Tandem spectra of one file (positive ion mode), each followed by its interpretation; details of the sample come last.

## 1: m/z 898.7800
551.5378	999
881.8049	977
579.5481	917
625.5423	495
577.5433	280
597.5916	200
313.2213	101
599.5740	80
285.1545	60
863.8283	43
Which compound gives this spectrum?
The ion is C57H104NO6+. Eluted at 68.3 min.
Peaks:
551.5378 C36H71O3+
579.5481 C41H71O+
597.5916 C42H77O+
599.5740 C41H75O2+
625.5423 C41H71NO3+•

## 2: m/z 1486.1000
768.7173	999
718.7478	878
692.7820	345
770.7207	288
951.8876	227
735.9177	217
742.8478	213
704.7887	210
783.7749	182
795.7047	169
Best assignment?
No annotation. Eluted at 44.0 min.

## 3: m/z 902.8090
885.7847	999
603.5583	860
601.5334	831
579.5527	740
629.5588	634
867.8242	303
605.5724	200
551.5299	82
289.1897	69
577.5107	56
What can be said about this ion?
The ion is C57H108NO6+. Eluted at 69.8 min.
Peaks:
601.5334 C36H73O6+
885.7847 C57H105O6+ (loss of NH3)

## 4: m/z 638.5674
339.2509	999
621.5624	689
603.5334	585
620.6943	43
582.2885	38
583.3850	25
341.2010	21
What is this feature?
The ion is C39H76NO5+. Eluted at 53.5 min.
Peaks:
339.2509 C20H35O4+
603.5334 C39H71O4+ (loss of H2O + NH3)

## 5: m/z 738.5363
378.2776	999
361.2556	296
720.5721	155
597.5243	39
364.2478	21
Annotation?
The ion is C42H77NO7P+. Likely class: Glycerophospholipids. Eluted at 44.8 min.
Peaks:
378.2776 C26H36NO+

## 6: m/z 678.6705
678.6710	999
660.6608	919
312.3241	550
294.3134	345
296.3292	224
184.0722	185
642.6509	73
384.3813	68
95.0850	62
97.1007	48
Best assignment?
Ion C44H88NO3+, likely [M+H]+ of C44H87NO3; structure open. Likely class: Sphingolipids. Eluted at 61.3 min.
Peaks:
95.0850 C7H11+
97.1007 C7H13+
294.3134 C20H40N+
296.3292 C20H42N+
312.3241 C20H42NO+
384.3813 C24H50NO2+
642.6509 C44H84NO+ (loss of 2 H2O)
660.6608 C44H86NO2+ (loss of H2O)
678.6710 precursor

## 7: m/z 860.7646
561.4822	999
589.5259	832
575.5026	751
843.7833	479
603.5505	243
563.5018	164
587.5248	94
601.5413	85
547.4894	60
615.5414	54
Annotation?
The ion is C54H102NO6+. Eluted at 66.9 min.
Peaks:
547.4894 C32H67O6+
561.4822 C36H65O4+
563.5018 C36H67O4+
575.5026 C37H67O4+
603.5505 C36H75O6+

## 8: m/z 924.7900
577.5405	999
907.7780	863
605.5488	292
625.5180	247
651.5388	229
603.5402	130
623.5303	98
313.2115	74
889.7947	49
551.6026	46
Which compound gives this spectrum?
The ion is C59H106NO6+. Eluted at 67.9 min.
Peaks:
625.5180 C41H69O4+
651.5388 C39H73NO6+•

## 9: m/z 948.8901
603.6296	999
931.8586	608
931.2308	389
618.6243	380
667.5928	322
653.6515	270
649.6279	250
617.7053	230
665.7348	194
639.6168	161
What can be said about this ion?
The ion is C60H118NO6+. Likely class: Glycerolipids. Eluted at 70.6 min.
Peaks:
931.8586 C60H115O6+ (loss of NH3)

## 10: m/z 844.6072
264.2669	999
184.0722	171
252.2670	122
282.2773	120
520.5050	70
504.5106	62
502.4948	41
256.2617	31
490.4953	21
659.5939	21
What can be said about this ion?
Ion C46H86NO12+, likely [M+H-H2O]+ of C46H87NO13; structure open. Eluted at 36.8 min.
Peaks:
184.0722 C9H12O4+•
252.2670 C17H34N+
264.2669 C18H34N+
282.2773 C18H36NO+
502.4948 C34H64NO+
504.5106 C34H66NO+
520.5050 C34H66NO2+

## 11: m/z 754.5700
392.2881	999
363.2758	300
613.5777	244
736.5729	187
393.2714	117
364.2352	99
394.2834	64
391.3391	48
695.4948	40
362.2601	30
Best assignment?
The ion is C43H81NO7P+. Eluted at 52.0 min.
Peaks:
363.2758 C22H37NO3+•
392.2881 C20H43NO4P+

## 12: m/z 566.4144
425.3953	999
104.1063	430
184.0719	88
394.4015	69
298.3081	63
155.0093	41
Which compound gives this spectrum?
The ion is C29H61NO7P+. Eluted at 33.9 min.
Peaks:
104.1063 C5H14NO+
155.0093 C3H8O5P+
184.0719 C5H15NO4P+
298.3081 C19H40NO+
394.4015 C26H52NO+
425.3953 C27H53O3+

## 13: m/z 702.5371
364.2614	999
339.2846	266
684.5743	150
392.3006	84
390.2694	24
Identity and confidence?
The ion is C39H77NO7P+. Eluted at 49.0 min.
Peaks:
364.2614 C25H34NO+

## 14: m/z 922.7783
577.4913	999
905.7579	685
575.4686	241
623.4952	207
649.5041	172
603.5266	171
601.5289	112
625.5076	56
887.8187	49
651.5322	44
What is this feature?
The ion is C59H104NO6+. Eluted at 66.6 min.
Peaks:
575.4686 C39H61NO2+•
577.4913 C40H65O2+
601.5289 C43H69O+
649.5041 C42H67NO4+•
651.5322 C43H71O4+
905.7579 C59H101O6+ (loss of NH3)

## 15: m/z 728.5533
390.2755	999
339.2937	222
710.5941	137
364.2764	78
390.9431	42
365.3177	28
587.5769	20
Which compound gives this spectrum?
The ion is C41H79NO7P+. Eluted at 49.1 min.

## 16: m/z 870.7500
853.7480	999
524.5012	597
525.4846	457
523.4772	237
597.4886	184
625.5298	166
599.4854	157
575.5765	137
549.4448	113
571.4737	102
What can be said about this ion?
The ion is C55H100NO6+. Likely class: Glycerolipids. Eluted at 65.5 min.
Peaks:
524.5012 C33H66NO3+
525.4846 C33H65O4+
549.4448 C34H61O5+
599.4854 C38H65NO4+•
853.7480 C55H99NO5+•

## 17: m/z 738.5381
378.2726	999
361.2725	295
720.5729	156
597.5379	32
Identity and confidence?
The ion is C42H77NO7P+. Eluted at 45.9 min.
Peaks:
361.2725 C23H37O3+
378.2726 C19H41NO4P+

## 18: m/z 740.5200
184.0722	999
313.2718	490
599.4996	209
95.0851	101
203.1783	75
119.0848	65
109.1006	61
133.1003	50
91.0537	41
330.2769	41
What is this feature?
The ion is C41H75NO8P+. Eluted at 40.4 min.
Peaks:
91.0537 C7H7+
95.0851 C7H11+
109.1006 C8H13+
119.0848 C9H11+
133.1003 C10H13+
184.0722 C5H15NO4P+
203.1783 C15H23+
313.2718 C19H37O3+
330.2769 C22H36NO+
599.4996 C39H67O4+

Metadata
Species: Homo sapiens
Instrument: LTQ Orbitrap Velos
Study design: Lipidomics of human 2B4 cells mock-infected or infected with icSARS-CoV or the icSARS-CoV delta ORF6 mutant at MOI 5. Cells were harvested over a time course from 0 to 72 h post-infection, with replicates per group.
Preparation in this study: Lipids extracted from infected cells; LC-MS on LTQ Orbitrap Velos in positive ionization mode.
Sample metadata: time: 0 h post-infection; treatment: icSARS-CoV infection; method: lipidomics, positive ionization, LTQ Orbitrap Velos; material: cells; strain: 2B4; dose: MOI 5
Title: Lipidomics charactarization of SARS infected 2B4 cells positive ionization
Tags: proteomics
Accession: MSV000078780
